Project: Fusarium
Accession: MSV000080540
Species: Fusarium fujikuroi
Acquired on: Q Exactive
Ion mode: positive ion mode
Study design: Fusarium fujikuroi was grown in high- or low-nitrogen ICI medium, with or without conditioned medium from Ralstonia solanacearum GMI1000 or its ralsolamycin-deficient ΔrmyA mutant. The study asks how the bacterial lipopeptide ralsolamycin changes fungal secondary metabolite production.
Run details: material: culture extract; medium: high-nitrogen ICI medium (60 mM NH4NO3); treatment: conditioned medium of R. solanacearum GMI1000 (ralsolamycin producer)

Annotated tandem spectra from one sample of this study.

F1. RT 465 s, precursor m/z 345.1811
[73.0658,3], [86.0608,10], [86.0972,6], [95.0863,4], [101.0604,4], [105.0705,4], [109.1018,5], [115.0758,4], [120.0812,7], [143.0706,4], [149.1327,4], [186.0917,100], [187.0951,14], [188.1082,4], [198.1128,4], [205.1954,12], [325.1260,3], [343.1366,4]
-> Best ion formula, uncertain: C19H25N2O4+. Confidence 0.53.
Assigned peaks: 86.0608 C4H8NO+; 86.0972 C5H12N+; 95.0863 C7H11+; 105.0705 C8H9+; 109.1018 C8H13+; 115.0758 C6H11O2+; 120.0812 C8H10N+; 186.0917 C12H12NO+ loss of C7H13NO3; 198.1128 C10H16NO3+ loss of C9H9NO

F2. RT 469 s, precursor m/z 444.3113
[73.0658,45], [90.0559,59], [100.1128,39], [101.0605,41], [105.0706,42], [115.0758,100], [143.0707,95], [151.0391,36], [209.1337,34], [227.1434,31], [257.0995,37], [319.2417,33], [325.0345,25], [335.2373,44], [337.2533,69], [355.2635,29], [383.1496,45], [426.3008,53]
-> Ion formula C27H42NO4+; adduct and structure open. Confidence 0.94.
Assigned peaks: 73.0658 C4H9O+; 90.0559 C3H8NO2+; 100.1128 C6H14N+; 101.0605 C5H9O2+; 105.0706 C8H9+; 115.0758 C6H11O2+; 151.0391 C8H7O3+; 209.1337 C16H17+; 227.1434 C16H19O+; 335.2373 C24H31O+ loss of C3H11NO3; 337.2533 C24H33O+ loss of C3H9NO3; 355.2635 C24H35O2+ loss of C3H7NO2; 426.3008 C27H40NO3+ loss of H2O

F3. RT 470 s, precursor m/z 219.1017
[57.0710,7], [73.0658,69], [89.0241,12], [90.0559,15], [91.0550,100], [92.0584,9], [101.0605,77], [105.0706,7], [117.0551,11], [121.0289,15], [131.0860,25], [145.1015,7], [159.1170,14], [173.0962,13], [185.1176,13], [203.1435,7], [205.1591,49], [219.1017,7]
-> Ion formula C13H15O3+; adduct and structure open. Confidence 1.00.
Assigned peaks: 57.0710 C4H9+ loss of C9H6O3; 73.0658 C4H9O+ loss of C9H6O2; 89.0241 C3H5O3+ loss of C10H10; 91.0550 C7H7+ loss of C6H8O3; 101.0605 C5H9O2+ loss of C8H6O; 105.0706 C8H9+ loss of C5H6O3; 117.0551 C5H9O3+ loss of C8H6; 121.0289 C7H5O2+ loss of C6H10O; 131.0860 C10H11+ loss of C3H4O3; 145.1015 C11H13+ loss of C2H2O3; 173.0962 C12H13O+ loss of CH2O2; 219.1017 C13H15O3+ (precursor)

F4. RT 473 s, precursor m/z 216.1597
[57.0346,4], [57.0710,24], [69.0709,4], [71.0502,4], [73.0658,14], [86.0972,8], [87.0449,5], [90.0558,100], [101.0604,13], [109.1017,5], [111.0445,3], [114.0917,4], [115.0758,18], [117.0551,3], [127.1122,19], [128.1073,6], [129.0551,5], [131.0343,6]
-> Likely formula C11H21NO3 ([M+H]+, ion C11H22NO3+). Likely class: Carboxylic acids and derivatives. Confidence 0.98.
Assigned peaks: 57.0346 C3H5O+ loss of C8H17NO2; 57.0710 C4H9+ loss of C7H13NO3; 69.0709 C5H9+ loss of C6H13NO3; 73.0658 C4H9O+ loss of C7H13NO2; 86.0972 C5H12N+ loss of C6H10O3; 87.0449 C4H7O2+ loss of C7H15NO; 90.0558 C3H8NO2+ loss of C8H14O; 101.0604 C5H9O2+ loss of C6H13NO; 109.1017 C8H13+ loss of C3H9NO3; 114.0917 C6H12NO+ loss of C5H10O2; 115.0758 C6H11O2+ loss of C5H11NO; 127.1122 C8H15O+ loss of C3H7NO2; 128.1073 C7H14NO+ loss of C4H8O2; 129.0551 C6H9O3+ loss of C5H13N

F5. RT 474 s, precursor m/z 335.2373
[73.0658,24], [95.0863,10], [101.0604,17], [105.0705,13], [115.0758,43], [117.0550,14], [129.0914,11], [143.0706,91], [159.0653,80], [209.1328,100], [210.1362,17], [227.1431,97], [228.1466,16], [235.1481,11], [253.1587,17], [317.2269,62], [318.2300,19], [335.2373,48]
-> Ion formula C24H31O+; adduct and structure open. Possibly formed in the source. Confidence 0.92.
Assigned peaks: 73.0658 C4H9O+; 95.0863 C7H11+; 105.0705 C8H9+; 209.1328 C16H17+ loss of C8H14O; 227.1431 C16H19O+ loss of C8H12; 235.1481 C18H19+ loss of C6H12O; 253.1587 C18H21O+ loss of C6H10; 317.2269 C24H29+ loss of H2O; 335.2373 C24H31O+ (precursor)

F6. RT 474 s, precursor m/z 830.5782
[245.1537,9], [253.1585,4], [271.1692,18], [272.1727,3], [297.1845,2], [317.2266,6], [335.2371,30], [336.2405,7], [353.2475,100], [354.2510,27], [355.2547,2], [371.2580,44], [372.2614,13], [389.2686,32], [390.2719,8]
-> Ion formula C48H80NO10+; adduct and structure open. Another ion of the same compound would help confirm this. Confidence 0.90.
Assigned peaks: 245.1537 C16H21O2+; 271.1692 C18H23O2+; 317.2266 C24H29+; 335.2371 C24H31O+; 353.2475 C24H33O2+; 371.2580 C24H35O3+; 389.2686 C24H37O4+

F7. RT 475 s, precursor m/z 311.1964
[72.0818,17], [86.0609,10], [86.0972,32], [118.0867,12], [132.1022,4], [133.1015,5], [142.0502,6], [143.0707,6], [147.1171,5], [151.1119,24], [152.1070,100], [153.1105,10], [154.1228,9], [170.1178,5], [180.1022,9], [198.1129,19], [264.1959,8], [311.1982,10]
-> Ion formula C16H27N2O4+; adduct and structure open. Confidence 0.98.
Assigned peaks: 72.0818 C4H10N+; 86.0609 C4H8NO+; 86.0972 C5H12N+; 118.0867 C5H12NO2+ loss of C11H15NO2; 132.1022 C6H14NO2+ loss of C10H13NO2; 133.1015 C10H13+ loss of C6H14N2O4; 142.0502 C6H8NO3+ loss of C10H19NO; 147.1171 C11H15+ loss of C5H12N2O4; 151.1119 C10H15O+ loss of C6H12N2O3; 152.1070 C9H14NO+ loss of C7H13NO3; 154.1228 C9H16NO+ loss of C7H11NO3; 170.1178 C9H16NO2+ loss of C7H11NO2; 180.1022 C10H14NO2+ loss of C6H13NO2; 198.1129 C10H16NO3+ loss of C6H11NO; 311.1982 C16H27N2O4+ (precursor)

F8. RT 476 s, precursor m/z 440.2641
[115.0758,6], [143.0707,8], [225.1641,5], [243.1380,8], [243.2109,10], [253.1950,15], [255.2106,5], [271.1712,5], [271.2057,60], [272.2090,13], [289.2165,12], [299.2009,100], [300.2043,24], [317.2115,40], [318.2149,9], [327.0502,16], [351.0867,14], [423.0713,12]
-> Likely formula C23H34O7 ([M+NH4]+, ion C23H38NO7+). Confidence 0.97.
Assigned peaks: 115.0758 C6H11O2+; 225.1641 C17H21+; 243.2109 C18H27+ loss of C5H11NO7; 255.2106 C19H27+ loss of C4H11NO7; 271.2057 C19H27O+ loss of C4H11NO6; 289.2165 C19H29O2+ loss of C4H9NO5; 299.2009 C20H27O2+ loss of C3H11NO5; 317.2115 C20H29O3+ loss of C3H9NO4

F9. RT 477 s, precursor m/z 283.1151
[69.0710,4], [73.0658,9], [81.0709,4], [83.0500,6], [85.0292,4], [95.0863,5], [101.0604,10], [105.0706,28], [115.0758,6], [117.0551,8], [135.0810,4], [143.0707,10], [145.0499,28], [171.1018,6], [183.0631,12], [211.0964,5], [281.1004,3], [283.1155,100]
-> Likely formula C12H20O6 ([M+Na]+, ion C12H20NaO6+). Another ion of the same compound would help confirm this. Confidence 0.91.
Assigned peaks: 69.0710 C5H9+; 73.0658 C4H9O+; 81.0709 C6H9+; 83.0500 C5H7O+; 85.0292 C4H5O2+ loss of C8H15NaO4; 95.0863 C7H11+ loss of C5H9NaO6; 101.0604 C5H9O2+ loss of C7H11NaO4; 105.0706 C8H9+ loss of C4H11NaO6; 115.0758 C6H11O2+ loss of C6H9NaO4; 117.0551 C5H9O3+ loss of C7H11NaO3; 135.0810 C9H11O+ loss of C3H9NaO5; 145.0499 C6H9O4+ loss of C6H11NaO2; 171.1018 C9H15O3+ loss of C3H5NaO3; 183.0631 C7H12NaO4+ loss of C5H8O2; 211.0964 C11H15O4+ loss of CH5NaO2; 283.1155 C12H20NaO6+ (precursor)

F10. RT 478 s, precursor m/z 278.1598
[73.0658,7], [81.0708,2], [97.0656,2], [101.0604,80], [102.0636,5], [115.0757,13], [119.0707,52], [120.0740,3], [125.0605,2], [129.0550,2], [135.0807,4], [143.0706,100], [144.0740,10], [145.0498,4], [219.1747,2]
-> Likely formula C12H20O6 ([M+NH4]+, ion C12H24NO6+). Confidence 0.98.
Assigned peaks: 73.0658 C4H9O+; 101.0604 C5H9O2+ loss of C7H15NO4; 115.0757 C6H11O2+ loss of C6H13NO4; 119.0707 C5H11O3+ loss of C7H13NO3; 135.0807 C9H11O+ loss of C3H13NO5

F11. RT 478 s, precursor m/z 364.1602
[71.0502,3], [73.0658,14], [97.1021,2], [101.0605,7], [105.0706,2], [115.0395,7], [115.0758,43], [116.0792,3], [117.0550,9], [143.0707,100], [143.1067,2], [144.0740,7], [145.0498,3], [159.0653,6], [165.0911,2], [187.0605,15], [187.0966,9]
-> Level 4: C15H22O9 | [M+NH4]+.
Assigned peaks: 73.0658 C4H9O+; 101.0605 C5H9O2+; 115.0395 C5H7O3+; 115.0758 C6H11O2+; 117.0550 C5H9O3+; 159.0653 C7H11O4+; 187.0605 C8H11O5+ loss of C7H15NO4; 187.0966 C9H15O4+ loss of C6H11NO5

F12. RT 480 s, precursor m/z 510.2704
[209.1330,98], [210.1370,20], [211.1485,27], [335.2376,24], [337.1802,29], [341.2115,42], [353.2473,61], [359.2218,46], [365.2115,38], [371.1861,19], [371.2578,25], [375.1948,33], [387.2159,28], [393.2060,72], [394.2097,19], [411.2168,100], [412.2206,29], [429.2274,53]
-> Likely formula C26H36O9 ([M+NH4]+, ion C26H40NO9+). Confidence 0.94.
Assigned peaks: 209.1330 C16H17+; 211.1485 C16H19+; 335.2376 C24H31O+ loss of C2H9NO8; 341.2115 C22H29O3+ loss of C4H11NO6; 353.2473 C24H33O2+ loss of C2H7NO7; 359.2218 C22H31O4+ loss of C4H9NO5; 365.2115 C24H29O3+ loss of C2H11NO6; 371.2578 C24H35O3+ loss of C2H5NO6; 393.2060 C25H29O4+ loss of CH11NO5; 411.2168 C25H31O5+ loss of CH9NO4; 429.2274 C25H33O6+ loss of CH7NO3

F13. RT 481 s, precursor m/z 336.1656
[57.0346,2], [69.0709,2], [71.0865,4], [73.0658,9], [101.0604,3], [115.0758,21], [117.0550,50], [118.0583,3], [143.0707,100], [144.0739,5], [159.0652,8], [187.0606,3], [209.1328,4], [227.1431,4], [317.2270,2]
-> Likely formula C14H22O8 ([M+NH4]+, ion C14H26NO8+). Confidence 0.96.
Assigned peaks: 73.0658 C4H9O+; 115.0758 C6H11O2+; 117.0550 C5H9O3+; 159.0652 C7H11O4+ loss of C7H15NO4

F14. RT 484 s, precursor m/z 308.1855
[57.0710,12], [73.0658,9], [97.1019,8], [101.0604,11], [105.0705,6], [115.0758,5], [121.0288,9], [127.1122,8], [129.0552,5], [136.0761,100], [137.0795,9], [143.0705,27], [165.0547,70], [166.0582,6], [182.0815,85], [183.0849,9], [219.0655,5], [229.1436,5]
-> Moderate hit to Tyr-C8:0, CCCCCCCC(=O)NC(Cc1ccc(O)cc1)C(=O)O; C17H25NO4 as [M+H]+. The formula is firmer than the structure.
Assigned peaks: 57.0710 C4H9+; 127.1122 C8H15O+ loss of C9H11NO3; 136.0761 C8H10NO+ loss of C9H16O3; 165.0547 C9H9O3+ loss of C8H17NO; 182.0815 C9H12NO3+ loss of C8H14O

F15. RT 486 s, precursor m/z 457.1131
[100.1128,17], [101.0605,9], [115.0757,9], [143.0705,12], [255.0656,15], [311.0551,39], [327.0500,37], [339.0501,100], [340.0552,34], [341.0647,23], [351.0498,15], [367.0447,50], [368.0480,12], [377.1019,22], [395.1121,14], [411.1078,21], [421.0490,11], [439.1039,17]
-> Ion formula C23H21O10+; adduct and structure open. Confidence 0.99.
Assigned peaks: 101.0605 C5H9O2+; 115.0757 C6H11O2+; 255.0656 C15H11O4+; 311.0551 C17H11O6+ loss of C6H10O4; 327.0500 C17H11O7+ loss of C6H10O3; 339.0501 C18H11O7+ loss of C5H10O3; 351.0498 C19H11O7+ loss of C4H10O3; 367.0447 C19H11O8+ loss of C4H10O2; 377.1019 C22H17O6+ loss of CH4O4; 411.1078 C22H19O8+ loss of CH2O2; 439.1039 C23H19O9+ loss of H2O

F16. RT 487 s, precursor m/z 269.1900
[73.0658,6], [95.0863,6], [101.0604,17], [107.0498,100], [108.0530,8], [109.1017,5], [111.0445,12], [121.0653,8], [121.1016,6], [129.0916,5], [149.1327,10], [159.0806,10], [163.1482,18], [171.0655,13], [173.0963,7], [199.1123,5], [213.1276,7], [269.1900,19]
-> Ion formula C19H25O+; adduct and structure open. Confidence 0.99.
Assigned peaks: 73.0658 C4H9O+ loss of C15H16; 95.0863 C7H11+ loss of C12H14O; 107.0498 C7H7O+ loss of C12H18; 109.1017 C8H13+ loss of C11H12O; 121.0653 C8H9O+ loss of C11H16; 121.1016 C9H13+ loss of C10H12O; 149.1327 C11H17+ loss of C8H8O; 159.0806 C11H11O+ loss of C8H14; 163.1482 C12H19+ loss of C7H6O; 173.0963 C12H13O+ loss of C7H12; 199.1123 C14H15O+ loss of C5H10; 213.1276 C15H17O+ loss of C4H8; 269.1900 C19H25O+ (precursor)

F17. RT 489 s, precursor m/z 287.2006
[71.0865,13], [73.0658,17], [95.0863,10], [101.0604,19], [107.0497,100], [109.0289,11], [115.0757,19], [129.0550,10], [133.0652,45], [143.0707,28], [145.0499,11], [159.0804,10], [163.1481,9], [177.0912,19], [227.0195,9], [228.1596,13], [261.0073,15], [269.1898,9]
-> Ion formula C19H27O2+; adduct and structure open. Confidence 1.00.
Assigned peaks: 71.0865 C5H11+; 73.0658 C4H9O+; 95.0863 C7H11+ loss of C12H16O2; 101.0604 C5H9O2+ loss of C14H18; 107.0497 C7H7O+ loss of C12H20O; 109.0289 C6H5O2+ loss of C13H22; 115.0757 C6H11O2+ loss of C13H16; 133.0652 C9H9O+ loss of C10H18O; 159.0804 C11H11O+ loss of C8H16O; 163.1481 C12H19+ loss of C7H8O2; 177.0912 C11H13O2+ loss of C8H14; 269.1898 C19H25O+ loss of H2O

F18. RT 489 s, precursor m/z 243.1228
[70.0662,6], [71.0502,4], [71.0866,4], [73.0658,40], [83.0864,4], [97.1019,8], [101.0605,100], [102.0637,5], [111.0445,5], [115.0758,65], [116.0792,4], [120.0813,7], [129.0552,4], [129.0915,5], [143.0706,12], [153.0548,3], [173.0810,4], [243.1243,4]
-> Ion formula C12H19O5+; adduct and structure open. Another ion of the same compound would help confirm this. Confidence 0.92.
Assigned peaks: 73.0658 C4H9O+ loss of C8H10O4; 97.1019 C7H13+ loss of C5H6O5; 101.0605 C5H9O2+ loss of C7H10O3; 111.0445 C6H7O2+ loss of C6H12O3; 115.0758 C6H11O2+ loss of C6H8O3; 129.0915 C7H13O2+ loss of C5H6O3; 173.0810 C8H13O4+ loss of C4H6O; 243.1243 C12H19O5+ (precursor)

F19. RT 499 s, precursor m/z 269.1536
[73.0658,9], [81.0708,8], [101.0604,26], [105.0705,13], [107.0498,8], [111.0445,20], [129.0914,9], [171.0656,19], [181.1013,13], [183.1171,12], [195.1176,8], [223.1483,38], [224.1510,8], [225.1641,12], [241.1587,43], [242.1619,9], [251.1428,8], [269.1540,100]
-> Ion formula C18H21O2+; adduct and structure open. Confidence 0.95.
Assigned peaks: 73.0658 C4H9O+ loss of C14H12O; 81.0708 C6H9+ loss of C12H12O2; 101.0604 C5H9O2+ loss of C13H12; 105.0705 C8H9+ loss of C10H12O2; 107.0498 C7H7O+ loss of C11H14O; 111.0445 C6H7O2+ loss of C12H14; 129.0914 C7H13O2+ loss of C11H8; 181.1013 C14H13+ loss of C4H8O2; 183.1171 C14H15+ loss of C4H6O2; 195.1176 C15H15+ loss of C3H6O2; 223.1483 C17H19+ loss of CH2O2; 225.1641 C17H21+ loss of CO2; 241.1587 C17H21O+ loss of CO; 269.1540 C18H21O2+ (precursor)

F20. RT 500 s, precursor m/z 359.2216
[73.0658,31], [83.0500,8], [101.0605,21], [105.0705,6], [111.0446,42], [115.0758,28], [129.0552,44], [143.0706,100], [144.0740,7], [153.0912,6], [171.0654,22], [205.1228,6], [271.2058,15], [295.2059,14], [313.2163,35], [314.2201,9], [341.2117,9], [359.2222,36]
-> Ion formula C22H31O4+; adduct and structure open. Confidence 0.99.
Assigned peaks: 73.0658 C4H9O+; 83.0500 C5H7O+; 101.0605 C5H9O2+; 105.0705 C8H9+; 111.0446 C6H7O2+; 115.0758 C6H11O2+; 129.0552 C6H9O3+; 153.0912 C9H13O2+; 171.0654 C8H11O4+ loss of C14H20; 205.1228 C13H17O2+ loss of C9H14O2; 271.2058 C19H27O+ loss of C3H4O3; 295.2059 C21H27O+ loss of CH2O2 + H2O; 313.2163 C21H29O2+ loss of CH2O2; 341.2117 C22H29O3+ loss of H2O; 359.2222 C22H31O4+ (precursor)

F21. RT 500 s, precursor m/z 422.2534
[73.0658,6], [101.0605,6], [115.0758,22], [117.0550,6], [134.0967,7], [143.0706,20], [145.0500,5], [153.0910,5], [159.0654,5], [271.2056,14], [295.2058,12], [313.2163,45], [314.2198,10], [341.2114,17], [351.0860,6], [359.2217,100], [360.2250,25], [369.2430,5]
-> Likely formula C23H32O6 ([M+NH4]+, ion C23H36NO6+). Confidence 0.96.
Assigned peaks: 73.0658 C4H9O+; 101.0605 C5H9O2+; 115.0758 C6H11O2+; 117.0550 C5H9O3+; 145.0500 C6H9O4+; 153.0910 C9H13O2+; 159.0654 C7H11O4+; 271.2056 C19H27O+ loss of C4H9NO5; 295.2058 C21H27O+ loss of C2H9NO5; 313.2163 C21H29O2+ loss of C2H7NO4; 341.2114 C22H29O3+ loss of CH7NO3; 359.2217 C22H31O4+ loss of CH5NO2
Candidates for C23H32O6 [M+NH4]+, with the chance of each: CC(C)(CCCc1ccc(CCCc2ccc(CC(C)(C)C(=O)O)o2)o1)C(=O)O, p=0.06; O=COC1(CCCCc2cc(O)cc(CCCCCC3(C(=O)O)CC3)c2O)CC1, p=0.05; O=COC1(CCCCc2cc(O)c(O)c(CCCCCC3(C(=O)O)CC3)c2)CC1, p=0.04; other, p=0.85

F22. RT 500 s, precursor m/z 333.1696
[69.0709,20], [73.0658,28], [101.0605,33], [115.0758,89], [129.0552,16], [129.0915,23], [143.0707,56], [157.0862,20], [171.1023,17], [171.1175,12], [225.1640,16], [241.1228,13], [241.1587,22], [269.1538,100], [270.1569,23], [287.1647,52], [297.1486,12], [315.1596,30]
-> Ion formula C19H25O5+; adduct and structure open. Confidence 1.00.
Assigned peaks: 69.0709 C5H9+; 73.0658 C4H9O+; 101.0605 C5H9O2+; 115.0758 C6H11O2+; 129.0552 C6H9O3+; 129.0915 C7H13O2+; 157.0862 C8H13O3+ loss of C11H12O2; 171.1023 C9H15O3+ loss of C10H10O2; 171.1175 C13H15+ loss of C6H10O5; 225.1640 C17H21+ loss of C2H4O5; 241.1228 C16H17O2+ loss of C3H8O3; 241.1587 C17H21O+ loss of C2H4O4; 269.1538 C18H21O2+ loss of CH2O2 + H2O; 287.1647 C18H23O3+ loss of CH2O2; 297.1486 C19H21O3+ loss of 2 H2O; 315.1596 C19H23O4+ loss of H2O

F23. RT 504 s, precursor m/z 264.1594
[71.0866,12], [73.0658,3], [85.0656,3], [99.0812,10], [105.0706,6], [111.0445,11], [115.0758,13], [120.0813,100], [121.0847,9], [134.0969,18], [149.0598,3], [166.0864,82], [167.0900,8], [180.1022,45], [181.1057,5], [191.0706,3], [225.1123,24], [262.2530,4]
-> Tentative: Phe-C6:0 (C15H21NO3, [M+H]+), CCCCCC(=O)NC(Cc1ccccc1)C(=O)O, or a close isomer.
Assigned peaks: 71.0866 C5H11+ loss of C10H11NO3; 99.0812 C6H11O+ loss of C9H11NO2; 120.0813 C8H10N+ loss of C7H12O3; 149.0598 C9H9O2+ loss of C6H13NO; 166.0864 C9H12NO2+ loss of C6H10O

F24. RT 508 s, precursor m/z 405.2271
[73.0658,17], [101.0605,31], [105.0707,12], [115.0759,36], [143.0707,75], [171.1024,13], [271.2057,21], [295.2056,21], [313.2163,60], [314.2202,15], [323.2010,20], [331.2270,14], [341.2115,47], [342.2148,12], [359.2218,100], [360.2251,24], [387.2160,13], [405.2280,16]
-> Likely formula C23H32O6 ([M+H]+, ion C23H33O6+). Confidence 0.89.
Assigned peaks: 73.0658 C4H9O+; 101.0605 C5H9O2+; 105.0707 C8H9+; 115.0759 C6H11O2+; 171.1024 C9H15O3+; 271.2057 C19H27O+ loss of C4H6O5; 295.2056 C21H27O+ loss of C2H6O5; 313.2163 C21H29O2+ loss of C2H4O4; 323.2010 C22H27O2+ loss of CH6O4; 331.2270 C21H31O3+ loss of C2H2O3; 341.2115 C22H29O3+ loss of CH2O2 + H2O; 359.2218 C22H31O4+ loss of CH2O2; 405.2280 C23H33O6+ (precursor)

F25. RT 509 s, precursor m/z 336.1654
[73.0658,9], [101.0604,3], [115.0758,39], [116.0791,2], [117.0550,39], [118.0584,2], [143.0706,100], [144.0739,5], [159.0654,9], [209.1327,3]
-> Likely formula C14H22O8 ([M+NH4]+, ion C14H26NO8+). Confidence 0.97.
Assigned peaks: 73.0658 C4H9O+; 115.0758 C6H11O2+; 117.0550 C5H9O3+; 159.0654 C7H11O4+ loss of C7H15NO4

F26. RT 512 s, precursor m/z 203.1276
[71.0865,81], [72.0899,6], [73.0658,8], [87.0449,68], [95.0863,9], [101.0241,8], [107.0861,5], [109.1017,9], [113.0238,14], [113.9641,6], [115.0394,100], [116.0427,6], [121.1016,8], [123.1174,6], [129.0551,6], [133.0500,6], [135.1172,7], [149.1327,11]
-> Likely formula C10H18O4 ([M+H]+, ion C10H19O4+). Confidence 0.95.
Assigned peaks: 71.0865 C5H11+ loss of C5H8O4; 73.0658 C4H9O+ loss of C6H10O3; 87.0449 C4H7O2+ loss of C6H12O2; 95.0863 C7H11+ loss of C3H8O4; 101.0241 C4H5O3+ loss of C6H14O; 107.0861 C8H11+ loss of C2H8O4; 109.1017 C8H13+ loss of C2H6O4; 115.0394 C5H7O3+ loss of C5H12O; 121.1016 C9H13+ loss of CH6O4; 123.1174 C9H15+ loss of CH4O4; 129.0551 C6H9O3+ loss of C4H10O; 133.0500 C5H9O4+ loss of C5H10

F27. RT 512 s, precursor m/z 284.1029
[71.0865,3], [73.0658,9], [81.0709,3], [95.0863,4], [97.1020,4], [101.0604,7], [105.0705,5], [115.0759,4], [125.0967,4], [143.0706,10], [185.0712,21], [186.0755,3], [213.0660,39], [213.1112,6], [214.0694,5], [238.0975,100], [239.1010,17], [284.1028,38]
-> Likely formula C15H13N3O3 ([M+H]+, ion C15H14N3O3+). Confidence 0.97.
Assigned peaks: 101.0604 C5H9O2+ loss of C10H5N3O; 105.0705 C8H9+ loss of C7H5N3O3; 185.0712 C11H9N2O+ loss of C4H5NO2; 213.0660 C12H9N2O2+ loss of C3H5NO; 238.0975 C14H12N3O+ loss of CH2O2; 284.1028 C15H14N3O3+ (precursor)
Candidates for C15H13N3O3 [M+H]+, with the chance of each: 2-(9H-pyrido[3,4-b]indole-3-carbonylamino)propanoic acid, CC(NC(=O)c1cc2c(cn1)[nH]c1ccccc12)C(=O)O, p=0.28; CC(NC(=O)c1nccc2c1[nH]c1ccccc12)C(=O)O (in silico), p=0.05; other, p=0.67

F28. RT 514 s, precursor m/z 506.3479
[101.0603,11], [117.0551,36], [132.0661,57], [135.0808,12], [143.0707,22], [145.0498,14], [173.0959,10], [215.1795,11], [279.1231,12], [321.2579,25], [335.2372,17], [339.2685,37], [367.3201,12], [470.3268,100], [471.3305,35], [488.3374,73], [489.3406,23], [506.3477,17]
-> Ion formula C29H48NO6+; adduct and structure open. Confidence 0.95.
Assigned peaks: 101.0603 C5H9O2+; 117.0551 C5H9O3+; 132.0661 C5H10NO3+; 135.0808 C9H11O+; 145.0498 C6H9O4+; 173.0959 C12H13O+; 215.1795 C16H23+; 279.1231 C15H19O5+; 339.2685 C24H35O+ loss of C5H13NO5; 470.3268 C29H44NO4+ loss of 2 H2O; 488.3374 C29H46NO5+ loss of H2O; 506.3477 C29H48NO6+ (precursor)

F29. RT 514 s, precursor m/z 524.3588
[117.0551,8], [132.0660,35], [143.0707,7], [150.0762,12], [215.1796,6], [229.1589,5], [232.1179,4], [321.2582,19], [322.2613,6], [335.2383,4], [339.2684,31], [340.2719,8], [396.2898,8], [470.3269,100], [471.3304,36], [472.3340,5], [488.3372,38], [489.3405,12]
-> Likely formula C29H49NO7 ([M+H]+, ion C29H50NO7+). Confidence 0.93.
Assigned peaks: 117.0551 C5H9O3+; 132.0660 C5H10NO3+; 150.0762 C5H12NO4+; 215.1796 C16H23+; 229.1589 C16H21O+; 232.1179 C10H18NO5+; 396.2898 C26H38NO2+ loss of C3H12O5; 470.3269 C29H44NO4+ loss of 3 H2O; 488.3372 C29H46NO5+ loss of 2 H2O
Candidates for C29H49NO7 [M+H]+, with the chance of each: CC(CCC(=O)NCC(=O)OCC(O)CO)C1CCC2C3CCC4CC(O)CCC4(C)C3CC(O)C12C (in silico), p=0.21; other, p=0.79
